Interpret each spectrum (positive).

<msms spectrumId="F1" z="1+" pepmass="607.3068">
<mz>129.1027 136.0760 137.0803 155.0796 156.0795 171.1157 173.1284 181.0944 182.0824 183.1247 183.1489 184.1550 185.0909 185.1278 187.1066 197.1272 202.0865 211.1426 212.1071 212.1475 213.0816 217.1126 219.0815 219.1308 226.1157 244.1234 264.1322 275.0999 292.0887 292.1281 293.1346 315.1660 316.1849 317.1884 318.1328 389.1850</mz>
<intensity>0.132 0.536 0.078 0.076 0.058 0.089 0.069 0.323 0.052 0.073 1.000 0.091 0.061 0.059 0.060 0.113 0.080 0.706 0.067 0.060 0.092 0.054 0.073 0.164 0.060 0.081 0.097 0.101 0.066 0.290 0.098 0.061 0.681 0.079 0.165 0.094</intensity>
<annotation>"C6H13N2O+" "C8H10NO+" "" "" "C11H10N+" "C13H15+" "C8H17N2O2+" "" "" "" "C10H19N2O+" "" "C8H13N2O3+" "C9H17N2O2+" "C8H15N2O3+" "C10H17N2O2+" "C12H12NO2+" "C11H19N2O2+" "C14H14NO+" "" "C4H13N4O6+" "" "" "" "" "C5H18N5O6+" "C13H18N3O3+" "" "" "C14H18N3O4+" "" "C13H23N4O5+" "C14H26N3O5+" "" "" ""</annotation>
</msms>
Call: C28H43N6O9+; most likely C28H42N6O9 as [M+H]+. No structure assigned. Likely class: Polypeptides. Observed at 2.9 min.
Candidates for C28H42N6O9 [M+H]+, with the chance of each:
  CC(C)CC(NC(=O)C1CCCN1C(=O)C(CCC(N)=O)NC(=O)C(N)Cc1ccc(O)cc1)C(=O)NC(CO)C(=O)O (in silico) (0.08)
  CCC(C)C(NC(=O)C1CCCN1C(=O)C(CCC(N)=O)NC(=O)C(N)Cc1ccc(O)cc1)C(=O)NC(CO)C(=O)O (in silico) (0.05)
  not listed (0.87)

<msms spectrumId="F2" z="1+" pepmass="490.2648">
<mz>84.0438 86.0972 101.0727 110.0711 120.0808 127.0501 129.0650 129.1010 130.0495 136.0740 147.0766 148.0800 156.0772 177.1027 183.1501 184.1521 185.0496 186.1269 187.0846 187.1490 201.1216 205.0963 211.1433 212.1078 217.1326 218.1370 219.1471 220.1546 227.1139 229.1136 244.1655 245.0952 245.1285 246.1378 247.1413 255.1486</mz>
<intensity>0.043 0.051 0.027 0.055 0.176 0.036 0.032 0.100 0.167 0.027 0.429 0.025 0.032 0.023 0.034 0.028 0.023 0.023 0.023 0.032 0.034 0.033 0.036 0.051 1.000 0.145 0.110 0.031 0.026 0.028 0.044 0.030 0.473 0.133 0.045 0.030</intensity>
<annotation>"C4H6NO+" "C5H12N+" "" "C5H8N3+" "C8H10N+" "" "" "C6H13N2O+" "C5H8NO3+" "" "C5H11N2O3+" "" "" "" "" "" "" "" "" "" "" "" "" "" "C13H17N2O+" "" "C13H19N2O+" "" "" "" "" "" "C14H17N2O2+" "" "" ""</annotation>
</msms>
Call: The ion is C24H36N5O6+. Likely class: Polypeptides. Observed at 3.0 min.

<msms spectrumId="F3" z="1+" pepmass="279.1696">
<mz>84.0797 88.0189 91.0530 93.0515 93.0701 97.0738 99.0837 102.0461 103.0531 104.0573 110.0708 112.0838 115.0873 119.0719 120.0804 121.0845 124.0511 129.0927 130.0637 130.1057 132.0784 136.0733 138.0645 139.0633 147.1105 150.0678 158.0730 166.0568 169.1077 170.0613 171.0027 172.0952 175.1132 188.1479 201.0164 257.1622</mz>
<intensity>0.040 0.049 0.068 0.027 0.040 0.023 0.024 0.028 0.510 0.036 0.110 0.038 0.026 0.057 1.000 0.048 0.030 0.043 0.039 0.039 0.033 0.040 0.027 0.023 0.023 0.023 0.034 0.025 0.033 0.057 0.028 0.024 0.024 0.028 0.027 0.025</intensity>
<annotation>"" "" "C7H7+" "" "C7H9+" "" "" "" "C8H7+" "" "" "" "" "" "C8H10N+" "" "" "" "" "" "" "" "" "" "" "" "" "" "" "" "" "" "" "" "" ""</annotation>
</msms>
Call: The ion is C15H23N2O3+. Likely class: Carboxylic acids and derivatives. Observed at 3.2 min.

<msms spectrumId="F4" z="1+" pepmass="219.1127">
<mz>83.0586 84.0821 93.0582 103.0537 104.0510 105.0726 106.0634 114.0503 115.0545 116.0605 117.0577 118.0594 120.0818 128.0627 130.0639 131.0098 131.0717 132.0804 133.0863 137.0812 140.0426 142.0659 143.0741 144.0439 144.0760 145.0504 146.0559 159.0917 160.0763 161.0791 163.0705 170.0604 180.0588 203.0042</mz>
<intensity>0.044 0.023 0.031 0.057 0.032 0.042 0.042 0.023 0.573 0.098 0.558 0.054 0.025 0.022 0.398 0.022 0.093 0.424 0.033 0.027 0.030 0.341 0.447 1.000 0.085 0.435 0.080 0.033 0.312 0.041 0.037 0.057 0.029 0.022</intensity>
<annotation>"C4H7N2+" "" "" "C8H7+" "" "" "C7H8N+" "" "C9H7+" "" "" "" "" "" "C9H8N+ (loss of C3H7NO2)" "" "" "C9H10N+ (loss of C3H5NO2)" "" "" "" "" "" "C9H6NO+ (loss of C3H9NO)" "" "" "" "" "" "" "" "C11H8NO+ (loss of CH7NO)" "" ""</annotation>
</msms>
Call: C12H15N2O2+; most likely C12H14N2O2 as [M+H]+. No structure assigned. Observed at 3.3 min.

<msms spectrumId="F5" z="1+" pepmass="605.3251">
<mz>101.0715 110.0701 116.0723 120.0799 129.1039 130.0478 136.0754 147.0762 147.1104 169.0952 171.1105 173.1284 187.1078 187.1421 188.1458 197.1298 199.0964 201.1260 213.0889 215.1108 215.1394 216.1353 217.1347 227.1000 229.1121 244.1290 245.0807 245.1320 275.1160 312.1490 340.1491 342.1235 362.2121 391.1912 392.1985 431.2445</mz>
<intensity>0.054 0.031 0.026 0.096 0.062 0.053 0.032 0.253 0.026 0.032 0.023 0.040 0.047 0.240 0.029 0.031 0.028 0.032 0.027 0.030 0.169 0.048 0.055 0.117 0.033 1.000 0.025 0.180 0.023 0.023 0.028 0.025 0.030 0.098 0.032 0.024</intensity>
<annotation>"C4H9N2O+" "" "" "C8H10N+" "" "" "" "C5H11N2O3+" "" "" "" "" "C8H15N2O3+" "C9H19N2O2+" "" "" "" "" "" "" "C10H19N2O3+" "" "" "" "" "C10H18N3O4+" "" "" "" "" "" "" "" "C14H27N6O7+" "" ""</annotation>
</msms>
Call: C29H45N6O8+; most likely C29H44N6O8 as [M+H]+. No structure assigned. Likely class: Polypeptides. Observed at 3.5 min.

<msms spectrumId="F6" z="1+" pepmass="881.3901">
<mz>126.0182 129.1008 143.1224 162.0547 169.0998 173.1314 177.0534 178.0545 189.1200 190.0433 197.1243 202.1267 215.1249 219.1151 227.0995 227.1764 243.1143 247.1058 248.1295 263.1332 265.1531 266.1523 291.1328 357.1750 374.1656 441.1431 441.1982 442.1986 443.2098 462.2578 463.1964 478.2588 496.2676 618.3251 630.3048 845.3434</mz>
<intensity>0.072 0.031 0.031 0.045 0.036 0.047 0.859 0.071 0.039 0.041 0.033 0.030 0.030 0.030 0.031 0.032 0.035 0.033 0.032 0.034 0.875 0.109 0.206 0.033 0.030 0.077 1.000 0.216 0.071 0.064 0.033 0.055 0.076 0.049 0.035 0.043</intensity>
<annotation>"C5H4NO3+" "" "" "C9H8NO2+" "" "C13H17+" "C10H9O3+" "" "" "" "" "" "" "" "" "" "" "" "" "" "C14H21N2O3+" "C18H20NO+" "C15H19N2O4+" "" "" "" "" "" "" "" "" "" "C29H38NO6+" "" "" ""</annotation>
</msms>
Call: The ion is C48H57N4O12+. Observed at 4.4 min.

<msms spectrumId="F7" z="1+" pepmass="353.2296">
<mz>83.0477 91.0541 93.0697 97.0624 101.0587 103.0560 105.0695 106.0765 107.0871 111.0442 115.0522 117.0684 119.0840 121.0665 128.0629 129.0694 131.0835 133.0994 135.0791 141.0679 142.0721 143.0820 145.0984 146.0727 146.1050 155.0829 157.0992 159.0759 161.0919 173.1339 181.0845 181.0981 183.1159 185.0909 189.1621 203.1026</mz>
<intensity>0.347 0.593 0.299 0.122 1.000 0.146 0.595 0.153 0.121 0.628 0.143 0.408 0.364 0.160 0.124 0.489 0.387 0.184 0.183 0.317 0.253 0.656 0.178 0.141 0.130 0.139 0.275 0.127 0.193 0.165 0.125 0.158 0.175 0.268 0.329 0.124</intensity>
<annotation>"C5H7O+" "C7H7+" "C7H9+" "" "C5H9O2+" "" "C8H9+" "" "" "C6H7O2+" "" "C9H9+" "C9H11+" "" "" "C10H9+" "" "C10H13+" "C9H11O+" "C11H9+" "" "" "" "" "" "" "C12H13+" "" "" "" "C10H13O3+" "" "C14H15+" "" "C14H21+" ""</annotation>
</msms>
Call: The ion is C20H33O5+. Observed at 4.4 min.
Candidates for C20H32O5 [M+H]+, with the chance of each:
  PGI2, CCCCCC(O)C=CC1C(O)CC2OC(=CCCCC(=O)O)CC21 (0.42)
  CCCCCC(=O)CCC1C(CC(=O)CCCCC(=O)O)=CCC1O (in silico) (0.05)
  not listed (0.53)

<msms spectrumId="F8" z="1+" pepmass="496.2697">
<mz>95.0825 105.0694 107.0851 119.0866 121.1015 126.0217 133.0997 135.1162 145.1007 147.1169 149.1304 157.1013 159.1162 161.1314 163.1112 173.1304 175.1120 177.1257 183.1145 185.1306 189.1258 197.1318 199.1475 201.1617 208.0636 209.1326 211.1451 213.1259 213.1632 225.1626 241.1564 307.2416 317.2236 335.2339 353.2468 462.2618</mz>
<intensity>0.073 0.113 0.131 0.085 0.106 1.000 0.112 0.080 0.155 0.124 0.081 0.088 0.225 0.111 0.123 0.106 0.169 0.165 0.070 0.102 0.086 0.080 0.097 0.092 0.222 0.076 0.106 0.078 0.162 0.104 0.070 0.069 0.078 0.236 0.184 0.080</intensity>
<annotation>"" "C8H9+" "C8H11+" "" "C9H13+" "C2H8NO3S+" "C10H13+" "C10H15+" "C11H13+" "C11H15+" "" "C12H13+" "C12H15+" "C12H17+" "C11H15O+" "C13H17+" "C12H15O+" "C12H17O+" "C14H15+" "C14H17+" "C13H17O+" "C15H17+" "C15H19+" "C15H21+" "C7H14NO4S+" "C16H17+" "" "C15H17O+" "C16H21+" "C17H21+" "C17H21O+" "" "C24H29+" "C24H31O+" "" ""</annotation>
</msms>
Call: The ion is C26H42NO6S+. Likely class: Steroids and steroid derivatives. Observed at 4.4 min.

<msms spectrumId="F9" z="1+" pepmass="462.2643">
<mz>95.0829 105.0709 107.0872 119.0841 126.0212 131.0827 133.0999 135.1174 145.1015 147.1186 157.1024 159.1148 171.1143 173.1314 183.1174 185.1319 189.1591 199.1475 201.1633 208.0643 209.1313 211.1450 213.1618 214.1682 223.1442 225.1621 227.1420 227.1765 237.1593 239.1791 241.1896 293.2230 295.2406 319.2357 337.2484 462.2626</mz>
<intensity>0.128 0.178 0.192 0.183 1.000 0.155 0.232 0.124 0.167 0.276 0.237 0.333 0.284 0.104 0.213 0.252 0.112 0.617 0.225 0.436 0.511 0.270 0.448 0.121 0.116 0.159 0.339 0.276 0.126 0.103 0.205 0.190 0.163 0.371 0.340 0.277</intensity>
<annotation>"" "" "" "C9H11+" "C2H8NO3S+" "" "C10H13+" "C10H15+" "C11H13+" "C8H19S+" "" "C12H15+" "" "C13H17+" "" "C14H17+" "" "C15H19+" "C15H21+" "C7H14NO4S+" "C16H17+" "" "C16H21+" "" "" "C17H21+" "C16H19O+" "C17H23+" "" "C18H23+" "" "" "" "" "C24H33O+" "C26H40NO4S+ precursor"</annotation>
</msms>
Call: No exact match. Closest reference: Taurodeoxycholic acid, CC(CCC(=O)NCCS(=O)(=O)O)C1CCC2C3CCC4CC(O)CCC4(C)C3CC(O)C12C ([M+H-2H2O]+ 464.2829), shifted by -2.0157 (-H2). That gives C26H40NO4S+. The formula is firmer than the structure. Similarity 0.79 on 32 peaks. Observed at 4.6 min.

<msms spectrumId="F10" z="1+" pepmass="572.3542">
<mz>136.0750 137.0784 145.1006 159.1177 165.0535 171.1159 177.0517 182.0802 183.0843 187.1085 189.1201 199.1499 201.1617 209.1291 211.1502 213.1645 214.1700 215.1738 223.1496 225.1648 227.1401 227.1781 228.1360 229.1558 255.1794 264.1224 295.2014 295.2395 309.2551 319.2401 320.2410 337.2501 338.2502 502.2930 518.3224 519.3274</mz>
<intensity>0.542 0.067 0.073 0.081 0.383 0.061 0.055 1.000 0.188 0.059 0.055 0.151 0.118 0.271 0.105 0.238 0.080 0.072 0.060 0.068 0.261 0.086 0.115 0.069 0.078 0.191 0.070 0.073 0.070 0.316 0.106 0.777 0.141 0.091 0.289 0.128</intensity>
<annotation>"C8H10NO+" "" "C11H13+" "" "C9H9O3+" "C13H15+" "" "C9H12NO3+" "" "" "" "" "" "" "" "" "" "" "" "" "C16H19O+" "C17H23+" "" "C16H21O+" "" "C14H18NO4+" "" "C22H31+" "C23H33+" "C24H31+" "" "C24H33O+" "" "" "C33H44NO4+ (loss of 3 H2O)" ""</annotation>
</msms>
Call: Tentative: Tyr-CA (C33H49NO7, [M+H]+), CC(CCC(=O)NC(Cc1ccc(O)cc1)C(=O)O)C1CCC2C3C(O)CC4CC(O)CCC4(C)C3CC(O)C12C, or a close isomer. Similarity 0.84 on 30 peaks. Observed at 5.2 min.

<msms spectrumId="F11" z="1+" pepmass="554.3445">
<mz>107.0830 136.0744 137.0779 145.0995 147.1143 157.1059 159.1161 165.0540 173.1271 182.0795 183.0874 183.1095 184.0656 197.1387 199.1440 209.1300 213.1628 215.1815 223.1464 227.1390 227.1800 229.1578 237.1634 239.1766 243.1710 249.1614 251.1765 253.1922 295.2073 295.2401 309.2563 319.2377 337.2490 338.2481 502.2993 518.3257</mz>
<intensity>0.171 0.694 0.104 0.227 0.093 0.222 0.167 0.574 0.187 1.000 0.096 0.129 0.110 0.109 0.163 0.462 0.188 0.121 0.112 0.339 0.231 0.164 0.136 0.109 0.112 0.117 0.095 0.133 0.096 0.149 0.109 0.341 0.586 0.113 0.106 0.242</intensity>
<annotation>"" "C8H10NO+" "" "C11H13+" "" "" "C12H15+" "C9H9O3+" "" "C9H12NO3+" "" "" "" "" "" "C16H17+" "C16H21+" "" "C17H19+" "" "C17H23+" "C16H21O+" "C18H21+" "C18H23+" "" "C19H21+" "C19H23+" "C19H25+" "" "C22H31+" "C23H33+" "" "C24H33O+" "C23H32NO+" "" "C33H44NO4+ (loss of 2 H2O)"</annotation>
</msms>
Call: The ion is C33H48NO6+. Likely class: Steroids and steroid derivatives. Observed at 5.2 min.

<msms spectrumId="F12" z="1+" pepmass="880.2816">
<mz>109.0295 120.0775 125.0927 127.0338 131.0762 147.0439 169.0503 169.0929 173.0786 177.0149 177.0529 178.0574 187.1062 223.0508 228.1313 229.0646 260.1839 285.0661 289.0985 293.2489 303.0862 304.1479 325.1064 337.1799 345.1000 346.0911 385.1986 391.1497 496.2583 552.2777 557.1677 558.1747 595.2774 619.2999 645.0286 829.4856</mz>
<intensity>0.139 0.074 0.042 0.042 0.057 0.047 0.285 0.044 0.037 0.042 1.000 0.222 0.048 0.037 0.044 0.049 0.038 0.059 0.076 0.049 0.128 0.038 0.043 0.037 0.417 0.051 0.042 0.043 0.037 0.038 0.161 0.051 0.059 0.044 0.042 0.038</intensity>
<annotation>"" "" "" "" "" "C9H7O2+" "" "" "" "" "C10H9O3+" "" "" "" "" "C17H9O+" "" "" "C23H13+" "" "C16H15O6+" "" "C19H17O5+" "" "C11H21O12+" "C17H16NO7+" "C23H29O5+" "C24H23O5+" "" "" "C21H33O17+" "" "" "" "" ""</annotation>
</msms>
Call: The ion is C40H50NO21+. Likely class: Carboxylic acids and derivatives. Observed at 5.3 min.

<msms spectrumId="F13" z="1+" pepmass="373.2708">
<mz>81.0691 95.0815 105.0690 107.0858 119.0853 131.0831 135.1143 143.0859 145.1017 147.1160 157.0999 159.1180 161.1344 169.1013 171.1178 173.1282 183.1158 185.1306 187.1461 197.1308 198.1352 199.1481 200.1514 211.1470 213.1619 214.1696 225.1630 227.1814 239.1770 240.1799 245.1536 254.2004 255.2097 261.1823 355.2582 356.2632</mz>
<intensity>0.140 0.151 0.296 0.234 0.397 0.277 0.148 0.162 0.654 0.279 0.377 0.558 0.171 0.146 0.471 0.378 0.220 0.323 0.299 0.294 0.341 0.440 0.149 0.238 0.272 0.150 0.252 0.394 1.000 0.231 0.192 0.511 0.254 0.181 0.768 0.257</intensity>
<annotation>"C6H9+" "" "C8H9+" "C8H11+" "C9H11+" "" "" "C11H11+" "C11H13+" "C11H15+" "C12H13+" "" "" "C13H13+" "" "" "C14H15+" "C14H17+" "C14H19+" "C15H17+" "" "C15H19+" "" "C16H19+" "C16H21+" "" "C17H21+" "" "C18H23+" "" "C16H21O2+" "" "C19H27+" "C17H25O2+" "" ""</annotation>
</msms>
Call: The ion is C24H37O3+. Likely class: Steroids and steroid derivatives. Observed at 5.4 min.

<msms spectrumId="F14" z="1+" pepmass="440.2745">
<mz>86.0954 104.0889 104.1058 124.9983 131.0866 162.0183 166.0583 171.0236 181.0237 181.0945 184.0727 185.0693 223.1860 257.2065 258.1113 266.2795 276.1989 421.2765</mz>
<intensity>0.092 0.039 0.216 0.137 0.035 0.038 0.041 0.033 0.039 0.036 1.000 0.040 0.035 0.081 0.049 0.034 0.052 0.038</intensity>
<annotation>"C5H12N+" "" "C5H14NO+" "C2H6O4P+" "" "" "" "" "" "" "C5H15NO4P+" "" "" "" "" "" "" ""</annotation>
</msms>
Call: [M+H]+ of LPC 12:0, C20H42NO7P (rule-based lipid annotation). Observed at 5.5 min.

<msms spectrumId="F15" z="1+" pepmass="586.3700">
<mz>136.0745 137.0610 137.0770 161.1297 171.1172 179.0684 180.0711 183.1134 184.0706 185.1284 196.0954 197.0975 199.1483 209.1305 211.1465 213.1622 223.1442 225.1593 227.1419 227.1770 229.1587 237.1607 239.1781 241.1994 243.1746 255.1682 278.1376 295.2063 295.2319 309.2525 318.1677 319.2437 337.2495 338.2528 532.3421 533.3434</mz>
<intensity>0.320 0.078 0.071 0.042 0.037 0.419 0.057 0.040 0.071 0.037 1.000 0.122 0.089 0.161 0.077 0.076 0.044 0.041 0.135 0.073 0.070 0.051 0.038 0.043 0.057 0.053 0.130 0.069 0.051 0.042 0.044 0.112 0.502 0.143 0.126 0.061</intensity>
<annotation>"C8H10NO+" "" "" "" "C13H15+" "C10H11O3+" "" "" "" "" "C10H14NO3+" "" "C15H19+" "C16H17+" "C16H19+" "C16H21+" "" "" "C16H19O+" "C17H23+" "C16H21O+" "C18H21+" "C18H23+" "" "C17H23O+" "" "C15H20NO4+" "C21H27O+" "" "" "" "C17H35O5+" "C24H33O+" "" "C34H46NO4+ (loss of 3 H2O)" ""</annotation>
</msms>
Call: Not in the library, but it fragments like Tyr-CA (CC(CCC(=O)NC(Cc1ccc(O)cc1)C(=O)O)C1CCC2C3C(O)CC4CC(O)CCC4(C)C3CC(O)C12C) offset by +14.0157 = +CH2. Formula C34H51NO7, [M+H]+. Suggests one more CH2 (methylated form or homolog). Treat the relationship as a lead only. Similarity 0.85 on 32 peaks. Observed at 5.6 min.

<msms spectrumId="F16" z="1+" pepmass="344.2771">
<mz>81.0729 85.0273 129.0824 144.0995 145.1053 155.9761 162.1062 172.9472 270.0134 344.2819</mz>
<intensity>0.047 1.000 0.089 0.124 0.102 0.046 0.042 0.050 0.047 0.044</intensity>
<annotation>"" "C4H5O2+" "" "" "" "" "" "" "" "C19H38NO4+ precursor"</annotation>
</msms>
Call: The ion is C19H38NO4+. Likely class: Fatty Acyls. Observed at 6.0 min.

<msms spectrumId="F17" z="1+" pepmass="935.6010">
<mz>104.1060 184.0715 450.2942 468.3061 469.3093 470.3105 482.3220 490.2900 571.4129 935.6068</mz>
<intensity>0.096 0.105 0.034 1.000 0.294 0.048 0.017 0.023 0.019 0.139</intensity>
<annotation>"C5H14NO+" "C5H15NO4P+" "" "" "" "" "" "" "" "C44H93N2O14P2+ precursor"</annotation>
</msms>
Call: The ion is C44H93N2O14P2+. Likely class: Glycerophospholipids. Observed at 6.1 min.

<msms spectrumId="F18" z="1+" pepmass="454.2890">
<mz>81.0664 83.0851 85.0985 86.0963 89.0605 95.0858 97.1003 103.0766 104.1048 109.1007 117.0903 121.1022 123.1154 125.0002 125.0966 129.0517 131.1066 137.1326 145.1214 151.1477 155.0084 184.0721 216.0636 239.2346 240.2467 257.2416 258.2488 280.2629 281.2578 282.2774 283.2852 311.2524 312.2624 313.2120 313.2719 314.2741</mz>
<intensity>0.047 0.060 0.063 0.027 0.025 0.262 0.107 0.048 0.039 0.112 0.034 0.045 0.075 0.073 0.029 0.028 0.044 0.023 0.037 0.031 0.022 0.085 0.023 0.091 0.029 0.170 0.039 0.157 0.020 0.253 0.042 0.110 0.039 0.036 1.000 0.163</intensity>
<annotation>"" "C6H11+" "" "" "" "C7H11+" "C7H13+" "" "" "C8H13+" "" "" "C9H15+" "C2H6O4P+" "" "" "C7H15O2+" "" "" "" "" "C5H15NO4P+" "" "C16H31O+" "" "" "" "C18H34NO+" "" "C18H36NO+" "" "" "" "" "C19H37O3+" ""</annotation>
</msms>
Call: The ion is C21H45NO7P+. Likely class: Glycerophospholipids. Observed at 6.5 min.

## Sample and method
Species: Mus musculus
Instrument: maXis
Preparation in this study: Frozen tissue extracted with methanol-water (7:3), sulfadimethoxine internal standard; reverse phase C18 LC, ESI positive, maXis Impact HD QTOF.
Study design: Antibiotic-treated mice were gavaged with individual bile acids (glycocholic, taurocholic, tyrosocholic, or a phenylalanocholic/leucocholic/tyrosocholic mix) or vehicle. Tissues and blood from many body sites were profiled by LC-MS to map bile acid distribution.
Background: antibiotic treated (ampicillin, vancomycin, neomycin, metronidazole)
Health: healthy
Treatment: gavage of Tyrosocholic acid
Extract: methanol-water (7:3)
Material: stomach
Method: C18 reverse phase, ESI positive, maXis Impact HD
Study: Antibiotic Mice All Tissue
Keywords: Antibiotics, Bile Acids, Mice tissue
